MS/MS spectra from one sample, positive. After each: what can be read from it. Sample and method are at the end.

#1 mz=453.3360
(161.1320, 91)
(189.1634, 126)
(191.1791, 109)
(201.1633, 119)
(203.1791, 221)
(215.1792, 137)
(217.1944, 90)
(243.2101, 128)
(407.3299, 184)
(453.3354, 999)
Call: Level 3: related to the [M+H-H2O]+ ion of 3-Hydroxy-11-ursen-28,13-olide, CC1CCC23CCC4(C)C5(C)CCC6C(C)(C)C(O)CCC6(C)C5C=CC4(OC2=O)C3C1C, with +O (+15.9949 Da). That gives C30H45O3+. Treat the relationship as a lead only. Observed at 4.9 min.
Fragment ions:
- 161.1320: C12H17+
- 189.1634: C14H21+
- 191.1791: C14H23+
- 201.1633: C15H21+
- 203.1791: C15H23+
- 215.1792: C16H23+
- 243.2101: C18H27+
- 407.3299: C29H43O+
- 453.3354: C30H45O3+ (precursor)

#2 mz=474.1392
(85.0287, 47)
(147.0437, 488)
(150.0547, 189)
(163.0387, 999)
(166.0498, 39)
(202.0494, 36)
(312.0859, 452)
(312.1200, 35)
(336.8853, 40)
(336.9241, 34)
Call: Best ion formula, uncertain: C23H24NO10+. Observed at 3.8 min.
Fragment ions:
- 85.0287: C4H5O2+
- 147.0437: C9H7O2+
- 150.0547: C8H8NO2+
- 163.0387: C9H7O3+
- 312.0859: C17H14NO5+

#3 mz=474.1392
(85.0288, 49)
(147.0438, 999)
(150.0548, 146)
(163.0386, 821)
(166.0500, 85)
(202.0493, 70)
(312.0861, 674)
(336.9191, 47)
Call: Best ion formula, uncertain: C23H24NO10+. Observed at 3.8 min.
Fragment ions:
- 85.0288: C4H5O2+
- 147.0438: C9H7O2+
- 150.0548: C8H8NO2+
- 163.0386: C9H7O3+
- 166.0500: C8H8NO3+
- 202.0493: C11H8NO3+
- 312.0861: C17H14NO5+

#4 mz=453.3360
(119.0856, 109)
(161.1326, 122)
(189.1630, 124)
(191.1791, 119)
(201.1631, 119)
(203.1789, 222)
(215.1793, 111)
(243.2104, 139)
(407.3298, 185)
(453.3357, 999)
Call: Level 3: related to the [M+H]+ ion of Dysolenticin B, CC(C)=CC1C=C(C2CCC3(C)C4=CCC5C(C)(C)C(=O)CCC5(C)C4CCC23C)C(=O)O1, with +H2 (+2.0157 Da). That gives C30H44O3 ([M+H]+). Treat the relationship as a lead only. Observed at 4.9 min.
Fragment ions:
- 119.0856: C9H11+
- 161.1326: C12H17+
- 189.1630: C14H21+
- 191.1791: C14H23+
- 201.1631: C15H21+
- 203.1789: C15H23+
- 215.1793: C16H23+
- 243.2104: C18H27+
- 407.3298: C29H43O+
- 453.3357: C30H45O3+ (precursor)

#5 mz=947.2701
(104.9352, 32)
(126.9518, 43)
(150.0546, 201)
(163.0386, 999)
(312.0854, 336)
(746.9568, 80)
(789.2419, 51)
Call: No confident match or formula. Observed at 4.7 min.

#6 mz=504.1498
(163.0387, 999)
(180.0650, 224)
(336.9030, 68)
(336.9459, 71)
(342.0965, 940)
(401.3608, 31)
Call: Composition C24H26NO11+; not identified further. Observed at 4.6 min.
Fragment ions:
- 163.0387: C9H7O3+
- 180.0650: C9H10NO3+
- 342.0965: C18H16NO6+

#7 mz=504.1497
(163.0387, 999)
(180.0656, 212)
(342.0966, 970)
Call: Composition C24H26NO11+; not identified further. Observed at 4.6 min.
Fragment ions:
- 163.0387: C9H7O3+
- 180.0656: C9H10NO3+
- 342.0966: C18H16NO6+

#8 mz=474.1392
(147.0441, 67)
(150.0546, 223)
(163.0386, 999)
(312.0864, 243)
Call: Composition C23H24NO10+; not identified further. Observed at 3.7 min.
Fragment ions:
- 147.0441: C9H7O2+
- 150.0546: C8H8NO2+
- 163.0386: C9H7O3+
- 312.0864: C17H14NO5+

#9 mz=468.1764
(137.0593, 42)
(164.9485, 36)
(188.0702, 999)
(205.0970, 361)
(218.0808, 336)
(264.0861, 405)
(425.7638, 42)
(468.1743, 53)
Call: Ion C24H26N3O7+, likely [M+H]+ of C24H25N3O7; structure open. Likely class: Carboxylic acids and derivatives. Observed at 4.5 min.
Fragment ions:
- 137.0593: C8H9O2+
- 188.0702: C11H10NO2+
- 205.0970: C11H13N2O2+
- 218.0808: C12H12NO3+
- 264.0861: C13H14NO5+
- 468.1743: C24H26N3O7+ (precursor)

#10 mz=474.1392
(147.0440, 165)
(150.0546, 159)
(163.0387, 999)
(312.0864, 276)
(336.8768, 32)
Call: Composition C23H24NO10+; not identified further. Observed at 3.8 min.
Fragment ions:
- 147.0440: C9H7O2+
- 150.0546: C8H8NO2+
- 163.0387: C9H7O3+
- 312.0864: C17H14NO5+

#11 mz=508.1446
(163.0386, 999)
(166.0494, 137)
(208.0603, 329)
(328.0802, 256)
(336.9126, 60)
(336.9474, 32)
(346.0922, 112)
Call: Composition C23H26NO12+; not identified further. Observed at 3.5 min.
Fragment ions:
- 163.0386: C9H7O3+
- 166.0494: C8H8NO3+
- 208.0603: C10H10NO4+
- 328.0802: C17H14NO6+
- 346.0922: C17H16NO7+

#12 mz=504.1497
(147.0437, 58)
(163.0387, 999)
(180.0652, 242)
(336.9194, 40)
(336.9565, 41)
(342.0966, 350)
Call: Composition C24H26NO11+; not identified further. Observed at 3.6 min.
Fragment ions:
- 147.0437: C9H7O2+
- 163.0387: C9H7O3+
- 180.0652: C9H10NO3+
- 342.0966: C18H16NO6+

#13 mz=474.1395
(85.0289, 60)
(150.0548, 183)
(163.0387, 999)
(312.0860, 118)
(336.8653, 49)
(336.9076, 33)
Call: Composition C23H24NO10+; not identified further. Observed at 4.8 min.
Fragment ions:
- 85.0289: C4H5O2+
- 150.0548: C8H8NO2+
- 163.0387: C9H7O3+
- 312.0860: C17H14NO5+

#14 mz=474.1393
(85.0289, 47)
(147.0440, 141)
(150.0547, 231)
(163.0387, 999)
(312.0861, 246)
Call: Composition C23H24NO10+; not identified further. Observed at 4.5 min.
Fragment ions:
- 85.0289: C4H5O2+
- 147.0440: C9H7O2+
- 150.0547: C8H8NO2+
- 163.0387: C9H7O3+
- 312.0861: C17H14NO5+

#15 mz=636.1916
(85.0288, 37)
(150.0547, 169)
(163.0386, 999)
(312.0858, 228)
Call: Composition C29H34NO15+; not identified further. Observed at 3.9 min.
Fragment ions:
- 150.0547: C8H8NO2+
- 163.0386: C9H7O3+
- 312.0858: C17H14NO5+

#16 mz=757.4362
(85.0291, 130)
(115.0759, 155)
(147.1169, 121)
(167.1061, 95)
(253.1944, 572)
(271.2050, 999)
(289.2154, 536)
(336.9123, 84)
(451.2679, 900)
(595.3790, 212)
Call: Ion C39H65O14+, likely [M+H]+ of C39H64O14; structure open. Likely class: Steroids and steroid derivatives. Observed at 4.6 min.
Fragment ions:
- 85.0291: C4H5O2+
- 115.0759: C6H11O2+
- 147.1169: C11H15+
- 167.1061: C10H15O2+
- 253.1944: C19H25+
- 271.2050: C19H27O+
- 289.2154: C19H29O2+
- 451.2679: C25H39O7+

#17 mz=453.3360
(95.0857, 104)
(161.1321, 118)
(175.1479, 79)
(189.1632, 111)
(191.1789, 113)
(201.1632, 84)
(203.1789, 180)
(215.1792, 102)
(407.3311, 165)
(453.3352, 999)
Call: Composition C30H45O3+; not identified further. Likely class: Prenol lipids. Observed at 4.6 min.
Fragment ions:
- 95.0857: C7H11+
- 161.1321: C12H17+
- 175.1479: C13H19+
- 189.1632: C14H21+
- 191.1789: C14H23+
- 201.1632: C15H21+
- 203.1789: C15H23+
- 215.1792: C16H23+
- 407.3311: C29H43O+
- 453.3352: C30H45O3+ (precursor)

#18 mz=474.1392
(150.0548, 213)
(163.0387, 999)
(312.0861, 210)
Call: Composition C23H24NO10+; not identified further. Observed at 4.0 min.
Fragment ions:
- 150.0548: C8H8NO2+
- 163.0387: C9H7O3+
- 312.0861: C17H14NO5+

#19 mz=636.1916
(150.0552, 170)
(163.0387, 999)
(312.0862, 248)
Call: Composition C29H34NO15+; not identified further. Likely class: Organooxygen compounds. Observed at 4.0 min.
Fragment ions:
- 150.0552: C8H8NO2+
- 163.0387: C9H7O3+
- 312.0862: C17H14NO5+

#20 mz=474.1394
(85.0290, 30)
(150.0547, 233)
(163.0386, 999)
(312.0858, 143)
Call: Composition C23H24NO10+; not identified further. Observed at 4.7 min.
Fragment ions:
- 150.0547: C8H8NO2+
- 163.0386: C9H7O3+
- 312.0858: C17H14NO5+

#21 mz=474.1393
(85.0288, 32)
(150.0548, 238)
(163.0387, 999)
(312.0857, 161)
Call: Composition C23H24NO10+; not identified further. Observed at 4.3 min.
Fragment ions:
- 150.0548: C8H8NO2+
- 163.0387: C9H7O3+
- 312.0857: C17H14NO5+

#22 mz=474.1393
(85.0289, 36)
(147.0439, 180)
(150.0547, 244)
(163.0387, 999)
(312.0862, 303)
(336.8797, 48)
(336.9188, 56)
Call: Composition C23H24NO10+; not identified further. Observed at 4.6 min.
Fragment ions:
- 147.0439: C9H7O2+
- 150.0547: C8H8NO2+
- 163.0387: C9H7O3+
- 312.0862: C17H14NO5+

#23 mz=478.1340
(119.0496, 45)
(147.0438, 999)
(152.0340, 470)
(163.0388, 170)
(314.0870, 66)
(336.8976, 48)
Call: Best ion formula, uncertain: C22H24NO11+. Observed at 4.6 min.
Fragment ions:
- 119.0496: C8H7O+
- 147.0438: C9H7O2+
- 152.0340: C7H6NO3+
- 163.0388: C9H7O3+
- 314.0870: C13H16NO8+

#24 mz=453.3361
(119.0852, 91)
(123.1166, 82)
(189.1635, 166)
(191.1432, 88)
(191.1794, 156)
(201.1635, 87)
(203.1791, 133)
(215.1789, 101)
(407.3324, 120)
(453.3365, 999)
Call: Composition C30H45O3+; not identified further. Likely class: Prenol lipids. Observed at 4.9 min.
Fragment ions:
- 119.0852: C9H11+
- 123.1166: C9H15+
- 189.1635: C14H21+
- 191.1432: C13H19O+
- 191.1794: C14H23+
- 201.1635: C15H21+
- 203.1791: C15H23+
- 215.1789: C16H23+
- 407.3324: C29H43O+
- 453.3365: C30H45O3+ (precursor)

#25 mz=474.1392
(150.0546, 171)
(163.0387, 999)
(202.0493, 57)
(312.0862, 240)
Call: Composition C23H24NO10+; not identified further. Observed at 4.0 min.
Fragment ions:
- 150.0546: C8H8NO2+
- 163.0387: C9H7O3+
- 202.0493: C11H8NO3+
- 312.0862: C17H14NO5+

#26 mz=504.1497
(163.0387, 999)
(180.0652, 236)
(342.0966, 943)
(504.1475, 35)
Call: Composition C24H26NO11+; not identified further. Observed at 4.6 min.
Fragment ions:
- 163.0387: C9H7O3+
- 180.0652: C9H10NO3+
- 342.0966: C18H16NO6+
- 504.1475: C24H26NO11+ (precursor)

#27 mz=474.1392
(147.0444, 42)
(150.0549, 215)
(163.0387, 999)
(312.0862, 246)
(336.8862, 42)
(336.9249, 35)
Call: Composition C23H24NO10+; not identified further. Observed at 3.7 min.
Fragment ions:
- 147.0444: C9H7O2+
- 150.0549: C8H8NO2+
- 163.0387: C9H7O3+
- 312.0862: C17H14NO5+

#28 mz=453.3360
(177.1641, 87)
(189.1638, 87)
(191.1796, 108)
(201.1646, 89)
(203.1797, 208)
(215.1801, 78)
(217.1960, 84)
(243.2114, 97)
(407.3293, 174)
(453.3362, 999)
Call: Composition C30H45O3+; not identified further. Likely class: Prenol lipids. Possibly formed in the source. Observed at 4.6 min.
Fragment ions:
- 177.1641: C13H21+
- 189.1638: C14H21+
- 191.1796: C14H23+
- 201.1646: C15H21+
- 203.1797: C15H23+
- 215.1801: C16H23+
- 217.1960: C16H25+
- 243.2114: C18H27+
- 407.3293: C29H43O+
- 453.3362: C30H45O3+ (precursor)

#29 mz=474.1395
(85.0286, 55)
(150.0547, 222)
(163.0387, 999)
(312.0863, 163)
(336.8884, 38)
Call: Composition C23H24NO10+; not identified further. Observed at 4.9 min.
Fragment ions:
- 85.0286: C4H5O2+
- 150.0547: C8H8NO2+
- 163.0387: C9H7O3+
- 312.0863: C17H14NO5+

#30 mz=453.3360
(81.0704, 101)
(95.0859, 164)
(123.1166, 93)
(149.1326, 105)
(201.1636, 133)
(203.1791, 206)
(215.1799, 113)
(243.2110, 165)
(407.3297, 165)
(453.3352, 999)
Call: Composition C30H45O3+; not identified further. Observed at 4.5 min.
Fragment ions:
- 81.0704: C6H9+
- 95.0859: C7H11+
- 123.1166: C9H15+
- 149.1326: C11H17+
- 201.1636: C15H21+
- 203.1791: C15H23+
- 215.1799: C16H23+
- 243.2110: C18H27+
- 407.3297: C29H43O+
- 453.3352: C30H45O3+ (precursor)

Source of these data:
Organism or sample type: Pereskia grandifolia
Mass spectrometer: Orbitrap Fusion
Study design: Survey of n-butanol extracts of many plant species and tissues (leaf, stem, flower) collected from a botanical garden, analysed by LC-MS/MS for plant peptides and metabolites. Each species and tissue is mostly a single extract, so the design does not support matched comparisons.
Setting: botanical garden, adult live plants
Material: stem
Project: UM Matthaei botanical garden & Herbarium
